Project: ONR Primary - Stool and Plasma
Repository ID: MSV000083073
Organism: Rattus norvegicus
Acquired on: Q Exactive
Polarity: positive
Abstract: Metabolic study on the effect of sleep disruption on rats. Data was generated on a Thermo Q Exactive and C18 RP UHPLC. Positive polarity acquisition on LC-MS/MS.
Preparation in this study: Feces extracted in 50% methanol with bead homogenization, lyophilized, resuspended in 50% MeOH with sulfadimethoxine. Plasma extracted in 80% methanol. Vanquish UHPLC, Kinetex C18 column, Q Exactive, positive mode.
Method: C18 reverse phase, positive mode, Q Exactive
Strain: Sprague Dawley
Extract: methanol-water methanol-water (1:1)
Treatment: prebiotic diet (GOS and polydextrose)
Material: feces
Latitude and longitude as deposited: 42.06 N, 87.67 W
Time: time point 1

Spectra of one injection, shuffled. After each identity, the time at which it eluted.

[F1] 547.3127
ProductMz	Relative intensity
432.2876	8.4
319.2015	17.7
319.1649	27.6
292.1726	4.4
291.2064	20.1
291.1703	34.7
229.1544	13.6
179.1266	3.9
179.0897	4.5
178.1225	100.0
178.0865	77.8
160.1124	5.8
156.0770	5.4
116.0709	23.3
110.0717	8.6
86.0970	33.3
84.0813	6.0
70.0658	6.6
Ion C28H43N4O7+, likely [M+H]+ of C28H42N4O7; structure open. Retention time: 3.6 min.

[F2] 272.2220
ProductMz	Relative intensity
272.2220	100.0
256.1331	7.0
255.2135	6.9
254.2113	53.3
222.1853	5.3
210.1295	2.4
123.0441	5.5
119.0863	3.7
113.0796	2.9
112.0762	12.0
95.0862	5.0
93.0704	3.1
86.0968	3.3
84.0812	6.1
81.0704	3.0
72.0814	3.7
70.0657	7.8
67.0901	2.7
Fragment formulas: 254.2113 C15H28NO2+, 112.0762 C6H10NO+. Ion formula C15H30NO3+; adduct and structure open. Retention time: 3.3 min.

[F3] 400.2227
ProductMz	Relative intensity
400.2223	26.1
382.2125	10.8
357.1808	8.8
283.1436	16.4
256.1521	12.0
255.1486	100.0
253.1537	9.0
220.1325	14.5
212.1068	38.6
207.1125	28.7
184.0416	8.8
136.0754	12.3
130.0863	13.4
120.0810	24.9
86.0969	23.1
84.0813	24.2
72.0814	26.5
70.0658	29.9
Peaks explained: 255.1486 C16H19N2O+, 212.1068 C14H14NO+, 70.0658 C4H8N+. Ion C22H30N3O4+; neutral C22H29N3O4, RDBE 10; structure open. Retention time: 3.1 min.

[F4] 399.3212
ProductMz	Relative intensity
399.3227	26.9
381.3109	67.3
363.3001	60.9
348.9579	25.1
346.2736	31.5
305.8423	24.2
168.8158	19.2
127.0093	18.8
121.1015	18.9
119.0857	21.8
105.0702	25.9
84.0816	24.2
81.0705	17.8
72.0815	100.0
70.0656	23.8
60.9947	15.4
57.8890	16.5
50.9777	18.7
Best ion formula, uncertain: C22H43N2O4+. Retention time: 4.1 min.

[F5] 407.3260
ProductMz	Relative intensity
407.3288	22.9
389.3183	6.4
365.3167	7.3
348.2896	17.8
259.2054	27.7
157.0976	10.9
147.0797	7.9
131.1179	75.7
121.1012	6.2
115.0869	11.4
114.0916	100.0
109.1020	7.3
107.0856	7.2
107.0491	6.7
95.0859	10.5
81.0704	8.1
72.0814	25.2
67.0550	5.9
Fragments: 259.2054 C18H27O+, 131.1179 C6H15N2O+, 114.0916 C6H12NO+. Ion C24H43N2O3+, likely [M+H]+ of C24H42N2O3; structure open. Retention time: 5.2 min.

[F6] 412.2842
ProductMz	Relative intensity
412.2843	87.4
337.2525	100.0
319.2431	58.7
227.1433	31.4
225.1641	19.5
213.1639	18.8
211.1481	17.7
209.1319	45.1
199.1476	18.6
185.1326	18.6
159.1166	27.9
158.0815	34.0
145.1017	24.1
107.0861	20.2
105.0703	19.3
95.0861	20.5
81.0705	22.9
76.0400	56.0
Peaks explained: 337.2525 C24H33O+, 319.2431 C24H31+, 76.0400 C2H6NO2+. Ion formula C26H38NO3+; adduct and structure open. Likely class: Steroids and steroid derivatives. Retention time: 4.5 min.

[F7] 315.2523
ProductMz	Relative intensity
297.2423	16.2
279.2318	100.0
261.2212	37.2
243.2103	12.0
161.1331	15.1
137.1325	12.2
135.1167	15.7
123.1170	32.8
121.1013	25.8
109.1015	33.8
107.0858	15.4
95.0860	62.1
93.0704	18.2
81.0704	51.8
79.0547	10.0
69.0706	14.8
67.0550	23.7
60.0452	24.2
Main product ions: 279.2318 C18H31O2+, 261.2212 C18H29O+, 123.1170 C9H15+, 109.1015 C8H13+, 95.0860 C7H11+, 81.0704 C6H9+. Ion formula C18H35O4+; adduct and structure open. Retention time: 5.3 min.

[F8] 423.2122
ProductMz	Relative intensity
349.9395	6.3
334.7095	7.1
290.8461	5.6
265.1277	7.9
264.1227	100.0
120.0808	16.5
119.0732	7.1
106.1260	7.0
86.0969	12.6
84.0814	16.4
Peaks explained: 264.1227 C14H18NO4+, 120.0808 C8H10N+, 84.0814 C5H10N+. Ion C21H31N2O7+, likely [M+H]+ of C21H30N2O7; structure open. Retention time: 3.8 min.
Possible structures for C21H30N2O7 [M+H]+ (probability): CC(C)CC(NC(=O)C(Cc1ccccc1)NC(CCCC(=O)O)C(=O)O)C(=O)O (in silico) 0.10; CCC(C)C(NC(=O)C(Cc1ccccc1)NC(CCCC(=O)O)C(=O)O)C(=O)O (in silico) 0.04; none of these 0.86

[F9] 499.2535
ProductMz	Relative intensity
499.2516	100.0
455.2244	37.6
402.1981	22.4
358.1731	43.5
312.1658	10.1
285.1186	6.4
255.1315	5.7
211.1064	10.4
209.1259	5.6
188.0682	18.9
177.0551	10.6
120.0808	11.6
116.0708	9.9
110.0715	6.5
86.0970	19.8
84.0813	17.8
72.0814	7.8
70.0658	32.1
Ion C24H36N4NaO6+, likely [M+Na]+ of C24H36N4O6; structure open. Retention time: 3.1 min.
Possible structures for C24H36N4O6 [M+Na]+ (probability): CCC(C)C(N)C(=O)NC(C(=O)NC(Cc1ccccc1)C(=O)N1CCCC1C(=O)O)C(C)O (in silico) 0.10; CCC(C)C(NC(=O)C(N)C(C)O)C(=O)NC(Cc1ccccc1)C(=O)N1CCCC1C(=O)O (in silico) 0.04; none of these 0.86

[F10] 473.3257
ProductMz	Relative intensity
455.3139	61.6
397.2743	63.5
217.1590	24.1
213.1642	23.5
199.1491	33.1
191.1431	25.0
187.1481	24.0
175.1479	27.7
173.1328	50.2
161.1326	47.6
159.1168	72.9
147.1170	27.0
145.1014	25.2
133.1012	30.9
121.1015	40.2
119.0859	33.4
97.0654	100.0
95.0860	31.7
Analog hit: Asiatic Acid | CC1CCC2(C(=O)O)CCC3(C)C(=CCC4C5(C)CC(O)C(O)C(C)(CO)C5CCC43C)C2C1C | [M+H-H2O]+ | delta +1.9793 | +O -CH2. That gives C29H45O5+. The scaffold is a hypothesis. Retention time: 4.9 min.

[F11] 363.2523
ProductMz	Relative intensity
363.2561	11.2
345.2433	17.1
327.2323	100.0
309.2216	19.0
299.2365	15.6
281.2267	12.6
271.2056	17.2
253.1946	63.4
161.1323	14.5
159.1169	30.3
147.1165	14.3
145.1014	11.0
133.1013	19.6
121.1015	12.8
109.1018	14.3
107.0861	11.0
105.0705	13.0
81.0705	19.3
Assigned ions: 327.2323 C22H31O2+, 253.1946 C19H25+, 159.1169 C12H15+. Ion formula C22H35O4+; adduct and structure open. Likely class: Steroids and steroid derivatives. Retention time: 4.0 min.

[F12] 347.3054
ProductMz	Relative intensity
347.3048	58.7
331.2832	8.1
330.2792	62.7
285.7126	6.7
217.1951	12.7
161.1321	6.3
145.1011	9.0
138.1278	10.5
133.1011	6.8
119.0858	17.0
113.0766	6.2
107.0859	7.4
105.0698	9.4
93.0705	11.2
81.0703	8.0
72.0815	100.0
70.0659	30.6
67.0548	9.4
Peaks explained: 330.2792 C22H36NO+, 119.0858 C9H11+, 72.0815 C4H10N+, 70.0659 C4H8N+. Ion formula C22H39N2O+; adduct and structure open. Retention time: 4.9 min.

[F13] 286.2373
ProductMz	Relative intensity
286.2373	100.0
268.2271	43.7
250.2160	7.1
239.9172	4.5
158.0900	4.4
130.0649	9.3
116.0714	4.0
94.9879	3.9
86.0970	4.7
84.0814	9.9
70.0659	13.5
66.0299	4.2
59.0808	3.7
Fragments: 268.2271 C16H30NO2+, 84.0814 C5H10N+, 70.0659 C4H8N+. Ion formula C16H32NO3+; adduct and structure open. Retention time: 3.4 min.
Possible structures for C16H31NO3 [M+H]+ (probability): 10-hydroxy-11-piperidin-1-ylundecanoic acid, O=C(O)CCCCCCCCC(O)CN1CCCCC1 0.17; CC1NC(CCCCCCCCCC(=O)O)CCC1O (in silico) 0.08; none of these 0.75

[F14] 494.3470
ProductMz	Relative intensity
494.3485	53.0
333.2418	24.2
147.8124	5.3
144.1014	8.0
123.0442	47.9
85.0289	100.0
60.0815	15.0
Peaks explained: 333.2418 C21H33O3+, 144.1014 C7H14NO2+, 123.0442 C7H7O2+, 85.0289 C4H5O2+, 60.0815 C3H10N+. [M+H]+ of CAR 21:4;O2, C28H47NO6 (rule-based lipid annotation). The places of the oxygens and of any double bond are not determined. Retention time: 5.2 min.

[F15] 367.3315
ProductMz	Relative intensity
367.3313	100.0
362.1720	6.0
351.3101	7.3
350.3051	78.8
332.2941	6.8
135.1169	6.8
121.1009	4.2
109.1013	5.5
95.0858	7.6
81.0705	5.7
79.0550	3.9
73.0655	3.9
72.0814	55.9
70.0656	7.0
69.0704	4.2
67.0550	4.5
Main product ions: 350.3051 C22H40NO2+, 72.0814 C4H10N+. Ion formula C22H43N2O2+; adduct and structure open. Retention time: 4.9 min.

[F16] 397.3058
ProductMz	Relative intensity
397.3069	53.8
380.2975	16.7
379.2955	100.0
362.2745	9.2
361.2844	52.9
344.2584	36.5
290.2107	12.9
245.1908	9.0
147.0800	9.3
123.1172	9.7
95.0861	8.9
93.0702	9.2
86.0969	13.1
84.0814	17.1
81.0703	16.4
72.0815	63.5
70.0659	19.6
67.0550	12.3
Assigned ions: 379.2955 C22H39N2O3+, 361.2844 C22H37N2O2+, 344.2584 C22H34NO2+, 84.0814 C5H10N+, 72.0815 C4H10N+, 70.0659 C4H8N+. Ion C22H41N2O4+, likely [M+H]+ of C22H40N2O4; structure open. Retention time: 3.6 min.

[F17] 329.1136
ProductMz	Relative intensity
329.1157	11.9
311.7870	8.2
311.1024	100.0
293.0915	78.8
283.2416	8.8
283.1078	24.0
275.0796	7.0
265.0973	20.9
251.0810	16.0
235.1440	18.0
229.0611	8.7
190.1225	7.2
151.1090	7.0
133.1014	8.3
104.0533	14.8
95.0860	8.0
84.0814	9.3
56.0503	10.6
Peaks explained: 311.1024 C17H15N2O4+, 293.0915 C17H13N2O3+, 283.1078 C16H15N2O3+. Ion C17H17N2O5+, likely [M+H]+ of C17H16N2O5; structure open. Likely class: Harmala alkaloids. Retention time: 3.8 min.
Possible structures for C17H16N2O5 [M+H]+ (probability): O=C(O)c1cc2c([nH]c3ccccc32)c(C(=O)CCC(O)CO)n1 (in silico) 0.17; none of these 0.83

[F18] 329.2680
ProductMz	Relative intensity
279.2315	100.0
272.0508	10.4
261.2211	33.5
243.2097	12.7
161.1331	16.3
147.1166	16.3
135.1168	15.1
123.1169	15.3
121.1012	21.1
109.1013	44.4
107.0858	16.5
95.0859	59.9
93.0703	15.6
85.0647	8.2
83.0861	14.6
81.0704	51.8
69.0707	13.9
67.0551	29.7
Fragments: 279.2315 C18H31O2+, 95.0859 C7H11+. Ion C19H37O4+, likely [M+H]+ of C19H36O4; structure open. Retention time: 5.1 min.

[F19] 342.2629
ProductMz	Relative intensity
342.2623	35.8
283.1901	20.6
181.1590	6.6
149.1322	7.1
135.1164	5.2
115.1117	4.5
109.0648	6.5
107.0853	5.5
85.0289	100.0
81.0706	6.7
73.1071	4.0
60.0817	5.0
Main product ions: 283.1901 C16H27O4+, 181.1590 C12H21O+, 149.1322 C11H17+, 109.0648 C7H9O+, 85.0289 C4H5O2+, 81.0706 C6H9+. Fragments are those of a acylcarnitine. Mass fits CAR 12:1, C19H35NO4, as [M+H]+. Retention time: 5.0 min.

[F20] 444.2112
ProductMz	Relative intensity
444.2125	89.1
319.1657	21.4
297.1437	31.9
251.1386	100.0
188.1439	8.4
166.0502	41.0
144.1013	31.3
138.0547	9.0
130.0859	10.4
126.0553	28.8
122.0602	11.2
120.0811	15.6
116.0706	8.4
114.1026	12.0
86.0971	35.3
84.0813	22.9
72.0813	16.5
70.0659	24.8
Fragment formulas: 251.1386 C13H19N2O3+, 166.0502 C8H8NO3+, 144.1013 C7H14NO2+, 86.0971 C5H12N+. Ion C23H30N3O6+, likely [M+H]+ of C23H29N3O6; structure open. Retention time: 3.1 min.

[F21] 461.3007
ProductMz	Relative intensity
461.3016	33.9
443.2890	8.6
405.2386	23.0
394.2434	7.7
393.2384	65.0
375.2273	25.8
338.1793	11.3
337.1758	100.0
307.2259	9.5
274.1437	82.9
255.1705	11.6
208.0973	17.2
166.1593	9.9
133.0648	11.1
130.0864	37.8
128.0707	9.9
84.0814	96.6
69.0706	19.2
Fragments: 393.2384 C21H33N2O5+, 375.2273 C21H31N2O4+, 337.1758 C17H25N2O5+, 274.1437 C16H20NO3+, 130.0864 C6H12NO2+, 84.0814 C5H10N+. Ion C26H41N2O5+, likely [M+H]+ of C26H40N2O5; structure open. Retention time: 4.7 min.

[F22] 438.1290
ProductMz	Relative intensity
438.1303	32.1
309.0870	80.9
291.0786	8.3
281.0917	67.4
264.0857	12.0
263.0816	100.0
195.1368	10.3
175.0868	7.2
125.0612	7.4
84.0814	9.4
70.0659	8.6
Main product ions: 309.0870 C17H13N2O4+, 263.0816 C16H11N2O2+. Ion C22H20N3O7+, likely [M+H]+ of C22H19N3O7; structure open. Likely class: Carboxylic acids and derivatives. Retention time: 4.0 min.
Possible structures for C22H19N3O7 [M+H]+ (probability): O=C(O)CCC(NC(=O)c1cc2c([nH]c3ccccc32)c(-c2ccc(CO)o2)n1)C(=O)O (in silico) 0.21; none of these 0.79

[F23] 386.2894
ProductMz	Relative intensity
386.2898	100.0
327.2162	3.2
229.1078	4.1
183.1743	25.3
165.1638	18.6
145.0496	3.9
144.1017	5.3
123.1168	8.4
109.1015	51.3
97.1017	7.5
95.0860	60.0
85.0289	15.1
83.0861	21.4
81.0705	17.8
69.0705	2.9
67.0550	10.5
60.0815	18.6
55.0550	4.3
Peaks explained: 109.1015 C8H13+, 95.0860 C7H11+. Ion formula C21H40NO5+; adduct and structure open. Likely class: Fatty Acyls. Retention time: 5.1 min.

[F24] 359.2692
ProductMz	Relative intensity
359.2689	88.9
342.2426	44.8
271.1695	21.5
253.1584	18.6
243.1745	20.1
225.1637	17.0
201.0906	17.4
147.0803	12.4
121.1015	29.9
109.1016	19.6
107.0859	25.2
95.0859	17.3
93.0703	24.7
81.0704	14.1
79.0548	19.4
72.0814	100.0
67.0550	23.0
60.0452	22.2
Assigned ions: 342.2426 C22H32NO2+, 121.1015 C9H13+, 107.0859 C8H11+, 72.0814 C4H10N+. Best ion formula, uncertain: C22H35N2O2+. Retention time: 4.3 min.

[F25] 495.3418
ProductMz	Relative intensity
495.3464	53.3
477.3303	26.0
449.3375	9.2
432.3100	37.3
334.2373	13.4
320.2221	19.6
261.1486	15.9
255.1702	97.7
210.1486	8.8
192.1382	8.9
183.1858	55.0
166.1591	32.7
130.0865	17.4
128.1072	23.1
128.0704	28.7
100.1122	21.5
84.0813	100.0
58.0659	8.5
Ion formula C27H47N2O6+; adduct and structure open. Retention time: 5.1 min.

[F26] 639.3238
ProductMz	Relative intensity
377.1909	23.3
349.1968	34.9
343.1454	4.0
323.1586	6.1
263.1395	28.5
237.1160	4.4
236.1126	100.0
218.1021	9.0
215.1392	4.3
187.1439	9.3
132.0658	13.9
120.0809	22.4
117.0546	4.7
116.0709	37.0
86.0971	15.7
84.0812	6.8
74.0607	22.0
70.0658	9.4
Assigned ions: 377.1909 C16H29N2O8+, 263.1395 C14H19N2O3+, 236.1126 C9H18NO6+, 120.0809 C8H10N+, 116.0709 C5H10NO2+, 74.0607 C3H8NO+. Ion C30H47N4O11+, likely [M+H]+ of C30H46N4O11; structure open. Retention time: 3.0 min.
Possible structures for C30H46N4O11 [M+H]+ (probability): CCC(C)C(NC(=O)C(NCC(=O)C(O)C(O)C(O)CO)C(C)O)C(=O)NC(Cc1ccccc1)C(=O)N1CCCC1C(=O)O (in silico) 0.12; CC(C)CC(NC(=O)C(NCC(=O)C(O)C(O)C(O)CO)C(C)O)C(=O)NC(Cc1ccccc1)C(=O)N1CCCC1C(=O)O (in silico) 0.08; none of these 0.80
